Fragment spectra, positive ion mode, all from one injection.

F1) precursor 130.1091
strong (>30%): 60.056 71.061 [C3H7N2+ loss of CH5N3] 130.109 [C4H12N5+ (precursor)]
medium (5-30%): 84.045 85.051 86.097 88.087 [C3H10N3+ loss of CH2N2] 113.082 [C4H9N4+ loss of NH3]
weak (<5%): 72.937 84.081 87.004 97.008 113.964
Interpretation: Likely formula C4H11N5 ([M+H]+, ion C4H12N5+). Retention time: 1.0 min.

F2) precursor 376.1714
strong (>30%): 86.097 [C5H12N+] 132.102 [C6H14NO2+] 155.070 [C8H11O3+] 181.061 [C8H9N2O3+] 199.061 [C9H11O5+]
medium (5-30%): 70.066 [C4H8N+] 84.045 [C4H6NO+] 84.081 [C5H10N+] 85.029 [C4H5O2+] 88.039 [C3H6NO2+] 102.055 [C4H8NO2+] 116.071 [C5H10NO2+] 130.109 140.047 [C7H8O3+•] 188.071 [C11H10NO2+] 199.072 [C8H11N2O4+] 201.124 [C9H17N2O3+] 217.082 [C8H13N2O5+] 227.066 [C9H11N2O5+] 245.077 [C9H13N2O6+] 247.129 [C10H19N2O5+] 294.145 [C14H20N3O4+ loss of CH6O4]
Interpretation: Likely formula C15H25N3O8 ([M+H]+, ion C15H26N3O8+). Retention time: 1.0 min.

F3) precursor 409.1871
strong (>30%): 188.071 [C11H10NO2+]
medium (5-30%): 146.060 [C9H8NO+] 189.074 205.098 [C11H13N2O2+]
weak (<5%): 144.081 159.092 206.101 235.108
Interpretation: The ion is C22H25N4O4+. Retention time: 1.0 min.
Possible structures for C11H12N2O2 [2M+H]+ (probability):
- 30% Tryptophan, NC(Cc1c[nH]c2ccccc12)C(=O)O
- 70% not listed

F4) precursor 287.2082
strong (>30%): 70.065 [C4H8N+] 182.154 [C11H20NO+] 261.055 287.208 [C13H27N4O3+ (precursor)]
medium (5-30%): 60.056 72.081 [C4H10N+] 84.081 [C5H10N+] 86.097 [C5H12N+] 112.087 [C5H10N3+] 114.103 [C5H12N3+] 116.071 [C5H10NO2+] 130.098 [C5H12N3O+] 142.123 [C8H16NO+] 158.093 [C6H12N3O2+] 183.158 184.170 [C11H22NO+] 217.065 228.160 [C12H22NO3+ loss of CH5N3] 230.048 252.171 [C13H22N3O2+ loss of H2O + NH3] 270.182 [C13H24N3O3+ loss of NH3] 279.066
Interpretation: Likely formula C13H26N4O3 ([M+H]+, ion C13H27N4O3+). Retention time: 1.1 min.

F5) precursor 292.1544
strong (>30%): 70.065 [C4H8N+] 84.081 [C5H10N+] 86.097 [C5H12N+] 114.055 [C5H8NO2+] 130.087 [C6H12NO2+] 292.154 [C16H22NO4+ (precursor)]
medium (5-30%): 72.081 [C4H10N+] 81.034 [C5H5O+] 85.029 [C4H5O2+] 88.039 [C3H6NO2+] 96.045 [C5H6NO+] 116.071 [C5H10NO2+] 120.081 [C8H10N+] 124.040 [C6H6NO2+] 127.039 [C6H7O3+] 128.071 [C6H10NO2+] 144.081 [C10H10N+] 177.103 230.139 258.134 274.144 [C16H20NO3+ loss of H2O] 276.144
Interpretation: Tentative composition C16H22NO4+. Retention time: 1.1 min.

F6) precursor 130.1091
strong (>30%): 60.056 71.061 [C3H7N2+ loss of CH5N3] 86.097 130.109 [C4H12N5+ (precursor)]
medium (5-30%): 84.045 84.081 85.051 87.004 88.087 [C3H10N3+ loss of CH2N2] 113.082 [C4H9N4+ loss of NH3] 113.964
weak (<5%): 72.937 77.999 97.008
Interpretation: Likely formula C4H11N5 ([M+H]+, ion C4H12N5+). Class: Organonitrogen compounds. Retention time: 1.3 min.

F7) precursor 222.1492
strong (>30%): 122.097 [C8H12N+] 222.149 [C13H20NO2+ (precursor)]
medium (5-30%): 55.055 [C4H7+] 101.060 [C5H9O2+] 136.076 [C8H10NO+ loss of C5H10O] 137.965 155.975 177.957 178.087 [C10H12NO2+ loss of C3H8] 200.973
weak (<5%): 93.070 [C7H9+] 107.049 [C7H7O+] 110.060 [C6H8NO+] 113.964 123.100 141.959 156.983 159.969 162.055 165.055 182.082 182.962
Interpretation: The ion is C13H20NO2+. Retention time: 1.4 min.

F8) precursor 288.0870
strong (>30%): 103.054 [C8H7+] 131.050 [C9H7O+] 140.035 [C6H6NO3+]
medium (5-30%): 70.066 [C4H8N+] 72.081 84.081 86.096 107.049 [C7H7O+] 112.076 113.060 [C6H9O2+] 115.087 141.038 144.102 149.060 [C9H9O2+] 157.097 175.108 208.884 243.065 [C14H11O4+ loss of CH3NO] 248.901 261.076 [C14H13O5+ loss of HCN] 264.874 288.087 [C15H14NO5+ (precursor)]
Interpretation: Likely formula C15H13NO5 ([M+H]+, ion C15H14NO5+). Retention time: 1.5 min.
Possible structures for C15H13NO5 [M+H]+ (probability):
- 17% O=C(OC(Cc1ccccc1)C(=O)O)c1cccnc1O (in silico)
- 10% O=C(O)c1ccc(=O)n(C(Cc2ccccc2)C(=O)O)c1
- 73% not listed

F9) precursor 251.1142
strong (>30%): 105.034 [C7H5O+] 173.071 [C10H9N2O+ loss of CH6N2O2] 191.082 [C10H11N2O2+ loss of CH4N2O] 233.093
medium (5-30%): 70.066 [C4H8N+] 72.081 [C4H10N+] 84.081 [C5H10N+] 86.097 [C5H12N+] 87.044 [C4H7O2+] 121.077 [C7H9N2+] 122.061 [C7H8NO+] 146.061 [C9H8NO+] 174.055 [C10H8NO2+ loss of CH7N3O] 191.130 192.066 [C10H10NO3+ loss of CH5N3] 192.103 206.118 217.049 233.103 [C11H13N4O2+ loss of H2O] 234.096 235.119 251.115 [C11H15N4O3+ (precursor)]
Interpretation: Tentative composition C11H15N4O3+. Retention time: 1.6 min.

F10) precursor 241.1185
strong (>30%): 134.097 [C9H12N+] 197.129 [C10H17N2O2+ loss of CO2]
medium (5-30%): 84.081 [C5H10N+] 130.087 [C6H12NO2+] 135.100 198.132
weak (<5%): 70.065 [C4H8N+] 82.065 86.096 95.049 99.044 111.044 123.081 125.060 126.055 177.055 178.087 [C10H12NO2+ loss of CH5NO2] 181.050 195.101 196.097 223.060 224.092 [C11H14NO4+ loss of NH3]
Interpretation: Likely formula C11H16N2O4 ([M+H]+, ion C11H17N2O4+). Retention time: 1.6 min.
Possible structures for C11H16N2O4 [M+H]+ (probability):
- 12% NC(CCCCn1cccc1C(=O)O)C(=O)O (in silico)
- 88% not listed

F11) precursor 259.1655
strong (>30%): 86.097 [C5H12N+] 142.123 [C8H16NO+] 143.107 [C8H15O2+] 185.129 [C9H17N2O2+ loss of C3H6O2] 241.155 [C12H21N2O3+ loss of H2O]
medium (5-30%): 69.070 [C5H9+] 72.081 [C4H10N+] 84.081 [C5H10N+] 86.060 [C4H8NO+] 91.889 100.040 [C4H6NO2+] 125.096 [C8H13O+] 126.092 [C7H12NO+] 145.134 [C7H17N2O+] 153.055 159.149 [C8H19N2O+] 166.086 [C9H12NO2+ loss of C3H11NO2] 167.071 [C9H11O3+ loss of C3H12N2O] 168.102 [C9H14NO2+ loss of C3H9NO2] 242.159 242.176 259.165 [C12H23N2O4+ (precursor)]
Interpretation: Likely formula C12H22N2O4 ([M+H]+, ion C12H23N2O4+). Retention time: 1.8 min.
Possible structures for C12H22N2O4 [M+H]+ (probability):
- 19% CCC(=O)NCCCCCNC(=O)CCC(=O)O (in silico)
- 81% not listed

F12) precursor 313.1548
strong (>30%): 166.086 [C9H12NO2+] 313.155 [C18H21N2O3+ (precursor)]
medium (5-30%): 70.065 [C4H8N+] 84.081 [C5H10N+] 85.028 [C4H5O2+] 120.081 [C8H10N+] 121.089 [C8H11N+•] 149.060 [C9H9O2+] 151.039 [C8H7O3+] 156.102 [C8H14NO2+] 199.087 [C12H11N2O+] 267.149 [C17H19N2O+ loss of CH2O2]
weak (<5%): 110.071 116.071 [C5H10NO2+] 148.076 [C9H10NO+] 165.091 [C10H13O2+] 167.090 197.130 [C10H17N2O2+] 235.992 255.135 294.182 295.127
Interpretation: Likely formula C18H20N2O3 ([M+H]+, ion C18H21N2O3+). Retention time: 1.8 min.
Possible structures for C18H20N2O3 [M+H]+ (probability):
- 20% Phe-Phe, NC(Cc1ccccc1)C(=O)NC(Cc1ccccc1)C(=O)O
- 80% not listed

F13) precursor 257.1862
strong (>30%): 98.096 [C6H12N+] 257.186 [C13H25N2O3+ (precursor)]
medium (5-30%): 86.096 [C5H12N+] 99.100 113.082 145.134 [C7H17N2O+]
weak (<5%): 70.065 84.081 87.044 130.109 166.086 177.091 196.134
Interpretation: Likely formula C13H24N2O3 ([M+H]+, ion C13H25N2O3+). Class: Carboxylic acids and derivatives. Retention time: 2.0 min.

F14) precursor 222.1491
strong (>30%): 87.044 [C4H7O2+] 136.112 [C9H14N+ loss of C4H6O2] 222.149 [C13H20NO2+ (precursor)]
medium (5-30%): 70.065 [C4H8N+] 84.081 [C5H10N+] 91.054 [C7H7+] 116.071 [C5H10NO2+] 137.116
weak (<5%): 80.060 86.096 110.097 117.070 137.964 148.112 [C10H14N+ loss of C3H6O2] 155.975 156.983 176.071 177.055 177.091 177.957 178.087 200.973
Interpretation: The ion is C13H20NO2+. Retention time: 2.0 min.

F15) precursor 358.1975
strong (>30%): 70.065 [C4H8N+] 72.081 [C4H10N+] 86.097 [C5H12N+] 116.071 [C5H10NO2+] 118.086 [C5H12NO2+] 132.102 [C6H14NO2+] 183.113 [C9H15N2O2+] 197.129 [C10H17N2O2+] 201.124 [C9H17N2O3+] 215.139 [C10H19N2O3+]
medium (5-30%): 84.044 [C4H6NO+] 84.081 [C5H10N+] 102.055 [C4H8NO2+] 129.066 [C5H9N2O2+] 182.129 [C9H16N3O+] 196.145 [C10H18N3O+] 199.108 [C9H15N2O3+] 200.140 [C9H18N3O2+] 211.108 [C10H15N2O3+] 227.103 [C10H15N2O4+] 243.134 [C11H19N2O4+] 341.218
Interpretation: Likely formula C16H27N3O6 ([M+H]+, ion C16H28N3O6+). Retention time: 2.0 min.

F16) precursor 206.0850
strong (>30%): 56.050 [C3H6N+] 104.053 [C4H10NS+] 112.076 [C6H10NO+ loss of C2H6O2S] 133.032 [C5H9O2S+ loss of C3H7NO] 150.059 [C5H12NO2S+ loss of C3H4O] 158.081 [C7H12NO3+ loss of CH4S] 162.055
medium (5-30%): 57.034 [C3H5O+] 61.011 [C2H5S+] 102.055 [C4H8NO2+] 160.079 [C7H14NOS+ loss of CH2O2] 188.071
weak (<5%): 84.081 105.056 106.049 146.060 149.097 151.062 159.085 190.050
Interpretation: C8H15NO3S, [M+H]+, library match (level 2). SMILES O=C(O)C(CCSC)NC(=O)CC. Retention time: 2.1 min.

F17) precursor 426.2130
strong (>30%): 70.065 72.081 84.081 86.097 116.071 167.070 [C9H11O3+]
medium (5-30%): 81.034 [C5H5O+] 84.045 98.097 110.072 120.081 129.102 130.086 130.109 136.076 137.060 [C8H9O2+] 168.074 185.165 213.124 215.139 234.077 [C12H12NO4+] 345.134 [C19H21O6+ loss of C2H11NO2]
Interpretation: The ion is C21H32NO8+. Retention time: 2.2 min.

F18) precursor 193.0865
strong (>30%): 59.050 [C3H7O+] 193.086 [C11H13O3+ (precursor)]
medium (5-30%): 57.034 [C3H5O+] 105.070 [C8H9+ loss of C3H4O3] 135.081 [C9H11O+ loss of C2H2O2] 166.086 170.973
weak (<5%): 60.053 87.044 [C4H7O2+] 91.054 [C7H7+] 93.070 108.045 119.050 121.065 133.065 [C9H9O+ loss of C2H4O2] 133.102 135.044 141.971 148.076 150.068 151.076 161.060
Interpretation: The ion is C11H13O3+. Retention time: 2.2 min.

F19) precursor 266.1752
strong (>30%): 266.175 [C15H24NO3+ (precursor)]
medium (5-30%): 70.065 [C4H8N+] 84.081 [C5H10N+] 86.097 [C5H12N+] 87.044 [C4H7O2+] 120.081 [C8H10N+] 148.113 [C10H14N+] 154.048 204.138 [C13H18NO+ loss of C2H6O2]
weak (<5%): 97.065 [C6H9O+] 116.071 [C5H10NO2+] 122.071 123.080 [C8H11O+] 157.133 180.102 [C10H14NO2+ loss of C5H10O] 192.102 [C11H14NO2+ loss of C4H10O] 220.133 [C13H18NO2+ loss of C2H6O] 248.128 249.075 249.112 249.149 [C15H21O3+ loss of NH3] 250.107
Interpretation: The ion is C15H24NO3+. Retention time: 2.3 min.

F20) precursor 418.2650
strong (>30%): 87.044 [C4H7O2+] 89.060 [C4H9O2+] 91.054 [C7H7+] 97.029 [C5H5O2+] 115.039 [C5H7O3+] 133.086 [C6H13O3+]
medium (5-30%): 57.034 [C3H5O+] 69.034 [C4H5O+] 70.065 72.081 84.081 85.029 [C4H5O2+] 86.097 101.060 [C5H9O2+] 107.049 [C7H7O+] 116.071 133.050 [C5H9O4+] 145.050 [C6H9O4+] 145.086 [C7H13O3+] 177.112 [C8H17O4+] 195.123 [C8H19O5+] 401.239 [C17H37O10+ loss of NH3]
Interpretation: The ion is C17H40NO10+. Retention time: 2.3 min.

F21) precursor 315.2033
strong (>30%): 141.091 [C8H13O2+] 175.119 [C6H15N4O2+] 315.203 [C14H27N4O4+ (precursor)]
medium (5-30%): 60.056 70.065 [C4H8N+] 72.081 [C4H10N+] 84.081 [C5H10N+] 86.096 [C5H12N+] 95.086 112.087 [C5H10N3+] 114.103 [C5H12N3+] 115.087 [C5H11N2O+] 116.071 [C5H10NO2+] 130.109 142.095 149.060 158.092 [C6H12N3O2+] 297.193 [C14H25N4O3+ loss of H2O]
weak (<5%): 81.070 85.029 96.044 280.166
Interpretation: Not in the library, but it fragments like a known compound (CCCC=CC(=O)NC(CCCNC(=N)N)C(=O)O) offset by +44.0262 = +C2H4O. Likely C14H26N4O4, observed as [M+H]+. The scaffold is a hypothesis. Retention time: 2.3 min.

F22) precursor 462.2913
strong (>30%): 89.060 [C4H9O2+] 133.086 [C6H13O3+]
medium (5-30%): 57.034 [C3H5O+] 87.044 [C4H7O2+] 90.063 101.060 [C5H9O2+] 145.086 [C7H13O3+] 161.060 [C10H9O2+] 177.112 [C8H17O4+] 193.086 [C11H13O3+] 196.074 211.097 [C11H15O4+] 285.134 445.264 [C19H41O11+ loss of NH3]
weak (<5%): 59.050 70.065 86.097 134.090 151.097 168.078 195.123 [C8H19O5+] 239.149
Interpretation: Likely formula C19H40O11 ([M+NH4]+, ion C19H44NO11+). Class: Glycerolipids. Retention time: 2.4 min.
Possible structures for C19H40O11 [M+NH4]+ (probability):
- 6% OCCOCCOCCOCCOCC(O)COCCOCCOCCOCCO (in silico)
- 5% OCCOCCOCCOCCOCCOCC(O)COCCOCCOCCO (in silico)
- 89% not listed

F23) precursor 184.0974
strong (>30%): 124.076 [C7H10NO+ loss of C2H4O2] 138.092 [C8H12NO+ loss of CH2O2] 184.097 [C9H14NO3+ (precursor)]
medium (5-30%): 81.070 [C6H9+] 84.960 93.070 [C7H9+ loss of C2H5NO3] 95.086 [C7H11+ loss of C2H3NO3] 107.086 [C8H11+ loss of CH3NO3] 110.060 [C6H8NO+ loss of C3H6O2] 113.964 122.097 [C8H12N+ loss of CH2O3] 123.081 [C8H11O+ loss of CH3NO2] 125.079 125.096 [C8H13O+ loss of CHNO2] 139.076 [C8H11O2+ loss of CH3NO] 143.107 166.086 [C9H12NO2+ loss of H2O] 167.070 [C9H11O3+ loss of NH3]
weak (<5%): 96.081 [C6H10N+ loss of C3H4O3] 117.980 121.102 139.095
Interpretation: Likely formula C9H13NO3 ([M+H]+, ion C9H14NO3+). Retention time: 2.5 min.
Possible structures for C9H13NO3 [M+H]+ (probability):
- 7% CC1(C)OC(=O)C2C(=O)NCCC21
- 4% O=C(O)CC12CCCN1C(=O)CC2 (in silico)
- 89% not listed

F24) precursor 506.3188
strong (>30%): 89.060 [C4H9O2+] 133.086 [C6H13O3+]
medium (5-30%): 57.034 87.044 [C4H7O2+] 101.060 145.086 177.112 [C8H17O4+]
weak (<5%): 59.050 [C3H7O+] 70.065 90.063 99.044 134.090 189.113 195.123 239.149 489.291 [C21H45O12+ loss of NH3]
Interpretation: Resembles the [M+NH4]+ spectrum of undecaethylene glycol (OCCOCCOCCOCCOCCOCCOCCOCCOCCOCCOCCO, m/z 520.3328); the precursor differs by -CH2. Ion C21H48NO12+, neutral C21H44O12. Reads as one CH2 fewer (demethylated form or lower homolog). The formula is firmer than the structure. Retention time: 2.5 min.

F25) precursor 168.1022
strong (>30%): 81.070 [C6H9+ loss of C3H5NO2] 82.065 [C5H8N+ loss of C4H6O2] 84.960 107.086 [C8H11+ loss of CH3NO2] 109.065 [C7H9O+ loss of C2H5NO] 109.101 [C8H13+ loss of CHNO2] 123.081 [C8H11O+ loss of CH3NO] 123.117 126.055 [C6H8NO2+ loss of C3H6] 126.092 [C7H12NO+ loss of C2H2O] 168.102 [C9H14NO2+ (precursor)]
medium (5-30%): 55.055 [C4H7+] 79.054 [C6H7+ loss of C3H7NO2] 93.070 [C7H9+ loss of C2H5NO2] 95.086 [C7H11+ loss of C2H3NO2] 108.081 [C7H10N+ loss of C2H4O2] 111.044 [C6H7O2+ loss of C3H7N] 113.047 133.102 150.092 [C9H12NO+ loss of H2O] 151.076 [C9H11O2+ loss of NH3] 151.112
Interpretation: The ion is C9H14NO2+. Retention time: 2.6 min.
